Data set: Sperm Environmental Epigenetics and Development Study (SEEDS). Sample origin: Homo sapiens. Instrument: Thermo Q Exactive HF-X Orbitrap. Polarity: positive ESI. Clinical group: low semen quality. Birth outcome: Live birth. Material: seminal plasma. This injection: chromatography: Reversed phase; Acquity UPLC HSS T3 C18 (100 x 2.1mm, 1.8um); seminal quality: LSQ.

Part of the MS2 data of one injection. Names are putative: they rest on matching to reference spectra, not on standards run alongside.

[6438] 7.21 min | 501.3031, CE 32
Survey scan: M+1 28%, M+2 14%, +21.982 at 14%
over 50%: 86.0965 [C5H12N+]; 240.0978 [C10H14N3O4+]; 239.1140 [C10H15N4O3+]. 15 to 50%: 129.0660 [C5H9N2O2+]; 483.2935 [C22H39N6O6+ (loss of H2O)]; 84.0445 [C4H6NO+]; 128.0819 [C5H10N3O+]; 353.1819 [C16H25N4O5+ (loss of C6H16N2O2)]; 245.1859 [C12H25N2O3+]; 257.1241 [C10H17N4O4+].
Interpretation: Likely formula C22H40N6O7 ([M+H]+, ion C22H41N6O7+). Estimated probability 0.96.

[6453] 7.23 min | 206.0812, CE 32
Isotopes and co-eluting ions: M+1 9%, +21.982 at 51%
over 50%: 188.0707 [C11H10NO2+ (loss of H2O)]; 206.0813 [C11H12NO3+ (precursor)]; 160.0759 [C10H10NO+ (loss of CH2O2)]; 118.0652 [C8H8N+ (piece *c1c[nH]c2ccccc12)]; 146.0602 [C9H8NO+ (loss of C2H4O2)]. 15 to 50%: 130.0653 [C9H8N+ indolylmethyl (quinolinium)]; 170.0599 [C11H8NO+ (loss of 2 H2O)]; 191.9715; 145.9670; 177.9565.
Interpretation: Indolelactic acid, C11H11NO3, [M+H]+, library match (level 2). SMILES O=C(O)C(O)Cc1c[nH]c2ccccc12

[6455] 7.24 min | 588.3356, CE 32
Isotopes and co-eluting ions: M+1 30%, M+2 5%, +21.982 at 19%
over 50%: 216.0979 [C8H14N3O4+]; 344.1562 [C13H22N5O6+]; 101.0710 [C4H9N2O+]; 105.0660 [C3H9N2O2+]. 15 to 50%: 457.2408 [C19H33N6O7+ (loss of C6H13NO2)]; 86.0965 [C5H12N+]; 84.0444 [C4H6NO+]; 60.0447 [C2H6NO+]; 132.1020 [C6H14NO2+]; 355.2335.
Interpretation: Likely formula C25H45N7O9 ([M+H]+, ion C25H46N7O9+). Estimated probability 0.99.

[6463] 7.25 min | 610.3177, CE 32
over 50%: 610.3174 [C25H45N7NaO9+ (precursor)]. 15 to 50%: 384.1487; 497.2342; 110.0715 [C5H8N3+]; 86.0964 [C5H12N+]. 4 to 15%: 84.0444 [C4H6NO+]; 238.0804 [C8H13N3NaO4+]; 451.2293; 101.0709 [C4H9N2O+]; 488.2404.
Interpretation: Likely formula C25H45N7O9 ([M+Na]+, ion C25H45N7NaO9+). Another ion of the same compound would help confirm this. Estimated probability 0.92.

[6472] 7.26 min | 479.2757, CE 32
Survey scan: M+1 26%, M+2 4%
over 50%: 479.2780 [C25H39N2O7+ (precursor)]. 4 to 15%: 350.2336 [C20H32NO4+ (loss of C5H7NO3)]; 185.0962 [C13H13O+]; 203.1063 [C13H15O2+]; 130.0500 [C5H8NO3+]. up to 4%: 69.0700 [C5H9+]; 237.1215; 143.0854 [C11H11+]; 84.0444 [C4H6NO+]; 157.1011 [C12H13+].
Interpretation: Tentative composition C25H39N2O7+. Estimated probability 0.81.

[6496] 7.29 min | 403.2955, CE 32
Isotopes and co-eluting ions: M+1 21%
over 50%: 403.2958 [C24H39N2O3+ (precursor)]. 15 to 50%: 332.2219 [C20H30NO3+ (loss of C4H9N)]; 386.2691 [C24H36NO3+ (loss of NH3)]. 4 to 15%: 72.0809 [C4H10N+]; 259.1931 [C17H25NO+•]; 174.1279 [C12H16N+]; 206.1546 [C13H20NO+ (loss of C11H19NO2)]; 186.1279 [C13H16N+]. up to 4%: 187.1361 [C13H17N+•]; 172.1116 [C12H14N+].
Interpretation: Composition C24H39N2O3+; not identified further. Estimated probability 0.91.

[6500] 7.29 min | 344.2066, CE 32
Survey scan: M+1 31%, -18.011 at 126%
over 50%: 344.2069 [C17H30NO6+ (precursor)]. 15 to 50%: 119.0855 [C9H11+]; 85.0286 [C4H5O2+]; 165.0911 [C10H13O2+ (loss of C7H17NO4)]; 147.0806 [C10H11O+ (loss of C7H19NO5)]; 137.0963 [C9H13O+]. 4 to 15%: 267.1230 [C14H19O5+ (loss of C3H11NO)]; 60.0809 [C3H10N+]; 183.1031; 315.8855.
Interpretation: Fragments are those of a acylcarnitine. Mass fits CAR 10:2;O2, C17H29NO6, as [M+H]+. Only the carbons, unsaturation and extra oxygens of the chain are known.

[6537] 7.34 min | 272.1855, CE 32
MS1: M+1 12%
over 50%: 85.0285 [C4H5O2+ (loss of C10H21NO2)]; 272.1858 [C14H26NO4+ (precursor)]; 213.1124 [C11H17O4+ (loss of C3H9N)]. 15 to 50%: 111.0807 [C7H11O+ (loss of C7H15NO3)]. 4 to 15%: 129.0912 [C7H13O2+ (loss of C7H13NO2)]; 156.0771. up to 4%: 60.0811; 110.0712; 144.1021; 55.0546.
Interpretation: Level 3: CAR 7:1 | C14H25NO4 | [M+H]+.

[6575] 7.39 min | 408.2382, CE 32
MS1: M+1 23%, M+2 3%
over 50%: 408.2383 [C22H34NO6+ (precursor)]. 4 to 15%: 166.0865 [C9H12NO2+]; 390.2270 [C22H32NO5+ (loss of H2O)]; 152.0711 [C8H10NO2+]; 278.1387 [C15H20NO4+ (loss of C7H14O2)]. up to 4%: 153.0784 [C8H11NO2+•]; 151.0632 [C8H9NO2+•]; 344.2222 [C21H30NO3+ (loss of CH2O2 + H2O)]; 232.1329 [C14H18NO2+ (loss of C8H16O4)]; 362.2332 [C21H32NO4+ (loss of CH2O2)].
Interpretation: Likely formula C22H33NO6 ([M+H]+, ion C22H34NO6+). Estimated probability 0.87.

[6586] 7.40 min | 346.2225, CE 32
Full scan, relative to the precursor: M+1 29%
over 50%: 346.2238 [C17H32NO6+ (precursor)]. 15 to 50%: 85.0284 [C4H5O2+]; 269.1388 [C14H21O5+ (loss of C3H11NO)]; 99.0810 [C6H11O+]; 167.1078 [C10H15O2+ (loss of C7H17NO4)]. 4 to 15%: 232.1196; 71.0855 [C5H11+]; 60.0813 [C3H10N+]; 84.0444 [C4H6NO+]; 144.1019 [C7H14NO2+].
Interpretation: Lipid: CAR 10:1;O2 (C17H31NO6, [M+H]+).

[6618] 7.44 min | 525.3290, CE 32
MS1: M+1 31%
over 50%: 525.3288 [C26H45N4O7+ (precursor)]. 15 to 50%: 507.3183 [C26H43N4O6+ (loss of H2O)]; 70.0653 [C4H8N+]; 175.1190 [C6H15N4O2+]; 463.3289 [C25H43N4O4+ (loss of CH2O3)]. 4 to 15%: 158.0927 [C6H12N3O2+]; 112.0871 [C5H10N3+]; 114.1028 [C5H12N3+]; 116.0707 [C5H10NO2+]; 336.2522.
Interpretation: Likely formula C26H44N4O7 ([M+H]+, ion C26H45N4O7+). Estimated probability 0.95.

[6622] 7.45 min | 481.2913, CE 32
over 50%: 481.2931 [C25H41N2O7+ (precursor)]. 4 to 15%: 352.2485 [C20H34NO4+ (loss of C5H7NO3)]; 187.1122 [C13H15O+]; 169.1016 [C13H13+]; 130.0500 [C5H8NO3+]. up to 4%: 69.0700 [C5H9+]; 205.1227 [C13H17O2+]; 317.2113 [C20H29O3+ (loss of C5H12N2O4)]; 436.2936 [C24H40N2O5+•]; 320.2229 [C19H30NO3+ (loss of C6H11NO4)].
Interpretation: Composition C25H41N2O7+; not identified further. Estimated probability 0.90.

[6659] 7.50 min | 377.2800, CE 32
over 50%: 377.2804 [C22H37N2O3+ (precursor)]. 15 to 50%: 306.2060 [C18H28NO3+ (loss of C4H9N)]; 360.2525 [C22H34NO3+ (loss of NH3)]; 88.0395 [C3H6NO2+]. 4 to 15%: 70.0289 [C3H4NO+]; 87.0553 [C3H7N2O+]; 72.0810 [C4H10N+]; 162.1274 [C11H16N+]; 120.0815 [C8H10N+]; 74.0601 [C3H8NO+].
Interpretation: Composition C22H37N2O3+; not identified further. Estimated probability 0.93.

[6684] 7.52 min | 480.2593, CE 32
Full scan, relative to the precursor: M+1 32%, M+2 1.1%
over 50%: 480.2595 [C25H38NO8+ (precursor)]. 4 to 15%: 238.1074 [C12H16NO4+]; 462.2484 [C25H36NO7+ (loss of H2O)]; 224.0919 [C11H14NO4+]. up to 4%: 185.0964 [C13H13O+]; 434.2534 [C24H36NO6+ (loss of CH2O2)]; 69.0700 [C5H9+]; 234.1491 [C14H20NO2+]; 225.0994 [C11H15NO4+•]; 157.1010 [C12H13+].
Interpretation: Composition C25H38NO8+; not identified further. Estimated probability 0.95.

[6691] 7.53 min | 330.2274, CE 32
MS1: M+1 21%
over 50%: 330.2276 [C17H32NO5+ (precursor)]; 85.0285 [C4H5O2+]. 4 to 15%: 253.1433 [C14H21O4+ (loss of C3H11NO)]; 151.1114 [C10H15O+ (loss of C7H17NO4)]; 133.1014 [C10H13+ (loss of C7H19NO5)]; 123.1169 [C9H15+]; 60.0809 [C3H10N+]; 109.1014 [C8H13+]; 67.0544 [C5H7+]; 81.0694 [C6H9+].
Interpretation: CAR 10:1;O, C17H31NO5, [M+H]+; acylcarnitine by its class-specific fragments.

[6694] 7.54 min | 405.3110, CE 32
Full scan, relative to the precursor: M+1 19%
over 50%: 405.3105 [C24H41N2O3+ (precursor)]. 15 to 50%: 334.2375 [C20H32NO3+ (loss of C4H9N)]; 388.2845 [C24H38NO3+ (loss of NH3)]. 4 to 15%: 72.0810 [C4H10N+]. up to 4%: 316.2256; 84.0801 [C5H10N+]; 387.1804; 162.1287 [C11H16N+]; 302.7819; 333.9332.
Interpretation: Composition C24H41N2O3+; not identified further. Estimated probability 0.98.

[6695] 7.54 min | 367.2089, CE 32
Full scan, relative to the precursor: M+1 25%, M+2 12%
over 50%: 367.2094 [C18H32NaO6+ (precursor)]. 15 to 50%: 349.1986 [C18H30NaO5+ (loss of H2O)]. up to 4%: 331.1897.
Interpretation: Likely formula C18H32O6 ([M+Na]+, ion C18H32NaO6+). Estimated probability 0.96.

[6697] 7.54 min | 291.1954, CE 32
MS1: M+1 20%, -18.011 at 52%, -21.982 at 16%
over 50%: 273.1849 [C18H25O2+ (loss of H2O)]; 291.1953 [C18H27O3+ (precursor)]. 15 to 50%: 233.1535 [C15H21O2+ (loss of C3H6O)]; 255.1744 [C18H23O+ (loss of 2 H2O)]; 145.1013 [C11H13+ (loss of C7H14O3)]; 131.0858 [C10H11+ (loss of C8H16O3)]; 171.1167 [C13H15+ (loss of C5H12O3)]; 119.0857 [C9H11+ (loss of C9H16O3)]; 133.1011 [C10H13+ (loss of C8H14O3)]; 197.1328 [C15H17+ (loss of C3H10O3)].
Interpretation: Composition C18H27O3+; not identified further. Estimated probability 0.99.

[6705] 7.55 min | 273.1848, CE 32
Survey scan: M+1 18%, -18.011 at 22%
over 50%: 273.1848 [C18H25O2+ (precursor)]. 15 to 50%: 255.1740 [C18H23O+ (loss of H2O)]. 4 to 15%: 145.1012 [C11H13+ (loss of C7H12O2)]; 131.0859 [C10H11+ (loss of C8H14O2)]; 171.1164 [C13H15+ (loss of C5H10O2)]; 237.1636 [C18H21+ (loss of 2 H2O)]; 258.9003; 202.9119; 95.0856 [C7H11+ (loss of C11H14O2)]; 105.0700 [C8H9+ (loss of C10H16O2)].
Interpretation: Composition C18H25O2+; not identified further. Estimated probability 1.00.

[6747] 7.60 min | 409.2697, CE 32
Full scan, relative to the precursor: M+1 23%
over 50%: 409.2700 [C22H37N2O5+ (precursor)]. 15 to 50%: 364.2482 [C21H34NO4+ (loss of CH3NO)]. 4 to 15%: 262.1801 [C16H24NO2+ (loss of C6H13NO3)]; 84.0808 [C5H10N+]; 346.2379 [C21H32NO3+ (loss of CH5NO2)]; 263.1635; 280.1907 [C16H26NO3+ (loss of C6H11NO2)]. up to 4%: 148.0757 [C9H10NO+]; 244.1695 [C16H22NO+ (loss of C6H15NO4)]; 391.2596 [C22H35N2O4+ (loss of H2O)].
Interpretation: Composition C22H37N2O5+; not identified further. Estimated probability 0.95.

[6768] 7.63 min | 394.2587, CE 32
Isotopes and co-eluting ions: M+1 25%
over 50%: 394.2591 [C22H36NO5+ (precursor)]. 15 to 50%: 278.1753 [C16H24NO3+ (loss of C6H12O2)]; 151.0995 [C9H13NO+•]. 4 to 15%: 81.0700 [C6H9+]; 107.0731 [C7H9N+•]; 152.1075 [C9H14NO+]. up to 4%: 99.0806 [C6H11O+]; 376.2494 [C22H34NO4+ (loss of H2O)]; 138.0914 [C8H12NO+]; 150.0919 [C9H12NO+].
Interpretation: Composition C22H36NO5+; not identified further. Estimated probability 0.99.

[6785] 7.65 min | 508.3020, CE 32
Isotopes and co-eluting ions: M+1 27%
over 50%: 508.3021 [C26H42N3O7+ (precursor)]; 490.2915 [C26H40N3O6+ (loss of H2O)]. 15 to 50%: 110.0715 [C5H8N3+]; 156.0770 [C6H10N3O2+]; 444.2859 [C25H38N3O4+ (loss of CH2O2 + H2O)]. 4 to 15%: 136.0872 [C7H10N3+]; 105.0699 [C8H9+]; 81.0700 [C6H9+]; 182.0927 [C8H12N3O2+]. up to 4%: 426.2742.
Interpretation: Likely formula C26H41N3O7 ([M+H]+, ion C26H42N3O7+). Estimated probability 0.80.

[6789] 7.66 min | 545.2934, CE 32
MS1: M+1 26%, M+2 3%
over 50%: 201.1234 [C9H17N2O3+]. 15 to 50%: 343.1610 [C14H23N4O6+]; 229.1183 [C10H17N2O4+]; 186.0873 [C7H12N3O3+]; 87.0554 [C3H7N2O+]; 86.0964 [C5H12N+]; 414.1978 [C17H28N5O7+ (loss of C6H13NO2)]; 158.0926 [C6H12N3O2+]. 4 to 15%: 141.0660 [C6H9N2O2+]; 317.1812 [C13H25N4O5+].
Interpretation: Likely formula C23H40N6O9 ([M+H]+, ion C23H41N6O9+). Estimated probability 0.99.

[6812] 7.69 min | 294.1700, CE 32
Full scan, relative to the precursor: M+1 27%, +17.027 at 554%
over 50%: 248.1645 [C15H22NO2+ (loss of CH2O2)]. 15 to 50%: 294.1710 [C16H24NO4+ (precursor)]; 165.0548 [C9H9O3+ (loss of C7H15NO)]. 4 to 15%: 135.0684 [C8H9NO+•]; 123.0446 [C7H7O2+ (loss of C9H17NO2)]; 136.0755 [C8H10NO+ (loss of C8H14O3)]; 230.1526; 248.9019; 119.0497 [C8H7O+ (loss of C8H17NO3)]; 130.1231 [C7H16NO+ (loss of C9H8O3)].
Interpretation: Composition C16H24NO4+; not identified further. Estimated probability 1.00.

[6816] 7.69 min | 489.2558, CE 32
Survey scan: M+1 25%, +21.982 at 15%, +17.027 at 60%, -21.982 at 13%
over 50%: 245.0769 [C9H13N2O6+]; 86.0965 [C5H12N+]; 217.0821 [C8H13N2O5+]. 15 to 50%: 245.1859 [C12H25N2O3+]; 181.0612 [C8H9N2O3+]; 358.1622 [C15H24N3O7+ (loss of C6H13NO2)]. 4 to 15%: 110.0714 [C5H8N3+]; 102.0547 [C4H8NO2+]; 84.0448 [C4H6NO+]; 199.0718 [C8H11N2O4+].
Interpretation: Likely formula C21H36N4O9 ([M+H]+, ion C21H37N4O9+). Likely class: Polypeptides. Estimated probability 0.99.

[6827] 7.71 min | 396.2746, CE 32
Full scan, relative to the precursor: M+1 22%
over 50%: 396.2745 [C22H38NO5+ (precursor)]. 15 to 50%: 280.1907 [C16H26NO3+ (loss of C6H12O2)]. 4 to 15%: 81.0698 [C6H9+]; 378.2654 [C22H36NO4+ (loss of H2O)]. up to 4%: 99.0794; 262.1794; 152.1066 [C9H14NO+]; 266.1762 [C15H24NO3+ (loss of C7H14O2)]; 151.0986; 110.0708.
Interpretation: Tentative composition C22H38NO5+. Estimated probability 0.66.

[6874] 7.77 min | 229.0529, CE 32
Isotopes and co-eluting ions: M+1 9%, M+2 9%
over 50%: 149.0963 [C10H13O+ (loss of SO3)]; 131.0857 [C10H11+ (loss of H2O4S)]. 15 to 50%: 229.0529 [C10H13O4S+ (precursor)]; 91.0544 [C7H7+ (loss of C3H6O4S)]; 107.0491 [C7H7O+ (loss of C3H6O3S)]. 4 to 15%: 121.0654 [C8H9O+ (loss of C2H4O3S)]; 121.1012 [C9H13+ (loss of CO4S)]; 116.0629; 215.0594; 129.0706 [C10H9+ (loss of H4O4S)].
Interpretation: Tentative composition C10H13O4S+. Estimated probability 0.82.

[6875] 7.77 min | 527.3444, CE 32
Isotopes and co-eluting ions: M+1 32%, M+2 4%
over 50%: 527.3442 [C26H47N4O7+ (precursor)]. 15 to 50%: 175.1190 [C6H15N4O2+]; 509.3339 [C26H45N4O6+ (loss of H2O)]; 158.0927 [C6H12N3O2+]. 4 to 15%: 70.0652 [C4H8N+]; 116.0707 [C5H10NO2+]; 110.0714 [C5H8N3+]; 115.0870 [C5H11N2O+]; 112.0868 [C5H10N3+]. up to 4%: 133.0987.
Interpretation: Likely formula C26H46N4O7 ([M+H]+, ion C26H47N4O7+). Estimated probability 0.96.

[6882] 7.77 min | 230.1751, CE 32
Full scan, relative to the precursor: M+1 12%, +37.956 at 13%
over 50%: 184.1697 [C11H22NO+ (loss of CH2O2)]. 15 to 50%: 230.1769 [C12H24NO3+ (precursor)]. 4 to 15%: 150.1002; 132.0887; 166.1588 [C11H20N+ (loss of CH2O2 + H2O)]; 72.0808 [C4H10N+ (loss of C8H14O3)]. up to 4%: 217.0311; 149.0968; 216.0626; 84.0816.
Interpretation: Likely formula C12H23NO3 ([M+H]+, ion C12H24NO3+). Estimated probability 0.97.

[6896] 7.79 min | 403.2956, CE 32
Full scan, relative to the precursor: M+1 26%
over 50%: 403.2957 [C24H39N2O3+ (precursor)]. 15 to 50%: 332.2227 [C20H30NO3+ (loss of C4H9N)]; 386.2698 [C24H36NO3+ (loss of NH3)]. 4 to 15%: 72.0809 [C4H10N+]; 108.0806 [C7H10N+]; 162.1283 [C11H16N+]. up to 4%: 179.1558; 94.0647 [C6H8N+]; 148.1127 [C10H14N+]; 84.0804 [C5H10N+].
Interpretation: Composition C24H39N2O3+; not identified further. Estimated probability 0.95.

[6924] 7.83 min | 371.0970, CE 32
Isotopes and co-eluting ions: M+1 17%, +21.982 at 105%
over 50%: 163.0391 [C9H7O3+]. 4 to 15%: 195.0670; 305.1870; 84.0811; 163.0672; 85.0292 [C4H5O2+]; 222.1495; 208.1501.
Interpretation: Composition C16H19O10+; not identified further. Estimated probability 0.92.
Candidates for C16H18O10 [M+H]+, with the chance of each: O=C(C=Cc1ccc(O)c(O)c1)OC1CC(O)(C(=O)O)C(O)C(O)C1O 0.12; none of these 0.88

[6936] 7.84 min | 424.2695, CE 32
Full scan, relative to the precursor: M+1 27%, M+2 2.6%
over 50%: 424.2700 [C23H38NO6+ (precursor)]. 4 to 15%: 406.2592 [C23H36NO5+ (loss of H2O)]; 378.2646 [C22H36NO4+ (loss of CH2O2)]; 248.1652 [C15H22NO2+ (loss of C8H16O4)]; 360.2536 [C22H34NO3+ (loss of CH2O2 + H2O)]. up to 4%: 294.1714; 69.0705 [C5H9+]; 236.1678; 317.2130; 131.0854 [C10H11+].
Interpretation: Likely formula C23H37NO6 ([M+H]+, ion C23H38NO6+). Estimated probability 0.79.

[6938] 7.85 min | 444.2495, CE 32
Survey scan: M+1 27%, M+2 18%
over 50%: 400.2595 [C23H34N3O3+ (loss of CO2)]. 15 to 50%: 188.1185 [C11H14N3+]; 444.2467 [C24H34N3O5+ (precursor)]; 202.1338 [C12H16N3+]. 4 to 15%: 110.0713 [C5H8N3+]; 95.0606 [C5H7N2+]. up to 4%: 84.0808; 382.2436; 306.2082; 112.0871.
Interpretation: Composition C24H34N3O5+; not identified further. Another ion of the same compound would help confirm this. Estimated probability 0.95.

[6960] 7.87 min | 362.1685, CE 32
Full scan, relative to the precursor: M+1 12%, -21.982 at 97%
over 50%: 362.1684 [C16H25N3NaO5+ (precursor)]. 15 to 50%: 138.0525 [C5H9NNaO2+]; 265.1161 [C11H18N2NaO4+ (loss of C5H7NO)]. up to 4%: 247.1023; 70.0648 [C4H8N+]; 175.1163; 84.0803 [C5H10N+]; 131.0851 [C10H11+]; 216.8775; 358.1745.
Interpretation: Likely formula C16H25N3O5 ([M+Na]+, ion C16H25N3NaO5+). Estimated probability 0.96.
Candidates for C16H25N3O5 [M+Na]+, with the chance of each: CCC(C)C(NC(=O)C1CCC(=O)N1)C(=O)N1CCCC1C(=O)O 0.29; CC(C)CC(NC(=O)C1CCC(=O)N1)C(=O)N1CCCC1C(=O)O 0.26; none of these 0.45

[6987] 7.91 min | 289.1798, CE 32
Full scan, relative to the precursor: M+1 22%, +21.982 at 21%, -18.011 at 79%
over 50%: 289.1804 [C18H25O3+ (precursor)]; 271.1695 [C18H23O2+ (loss of H2O)]. 15 to 50%: 225.1645 [C17H21+ (loss of CH2O2 + H2O)]; 131.0856 [C10H11+ (loss of C8H14O3)]; 243.1764; 145.1013 [C11H13+ (loss of C7H12O3)]; 117.0703 [C9H9+ (loss of C9H16O3)]; 185.1320 [C14H17+ (loss of C4H8O3)]. 4 to 15%: 169.1013 [C13H13+ (loss of C5H12O3)]; 119.0855 [C9H11+ (loss of C9H14O3)].
Interpretation: Composition C18H25O3+; not identified further. Estimated probability 0.98.

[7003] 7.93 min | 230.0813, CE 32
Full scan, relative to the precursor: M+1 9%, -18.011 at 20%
over 50%: 212.0707 [C13H10NO2+ (loss of H2O)]. 15 to 50%: 230.0809 [C13H12NO3+ (precursor)]; 184.0759 [C12H10NO+ (loss of CH2O2)]. 4 to 15%: 186.0904. up to 4%: 168.0814; 156.0819; 94.0287; 53.0151; 170.9191; 216.0590.
Interpretation: Composition C13H12NO3+; not identified further. Estimated probability 0.99.

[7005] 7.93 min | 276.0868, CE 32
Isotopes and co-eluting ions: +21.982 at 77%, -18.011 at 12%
over 50%: 212.0710 [C13H10NO2+ (loss of CH2O2 + H2O)]; 230.0809 [C13H12NO3+ (loss of CH2O2)]. 15 to 50%: 232.0977 [C13H14NO3+ (loss of CO2)]; 107.0494 [C7H7O+ (loss of C7H7NO4)]; 123.0442 [C7H7O2+ (loss of C7H7NO3)]; 184.0766 [C12H10NO+ (loss of C2H4O4)]; 186.0931. 4 to 15%: 165.0554 [C9H9O3+ (loss of C5H5NO2)]; 84.0809; 259.1852.
Interpretation: Likely formula C14H13NO5 ([M+H]+, ion C14H14NO5+). Estimated probability 0.89.

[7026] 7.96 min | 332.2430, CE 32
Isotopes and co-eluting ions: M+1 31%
over 50%: 332.2433 [C17H34NO5+ (precursor)]; 85.0285 [C4H5O2+]. 15 to 50%: 255.1594 [C14H23O4+ (loss of C3H11NO)]. 4 to 15%: 60.0810 [C3H10N+]; 153.1283 [C10H17O+ (loss of C7H17NO4)]; 135.1167 [C10H15+ (loss of C7H19NO5)]. up to 4%: 144.1023; 69.0701; 84.0807; 270.1350.
Interpretation: Fragments are those of a acylcarnitine. Mass fits CAR 10:0;O, C17H33NO5, as [M+H]+.
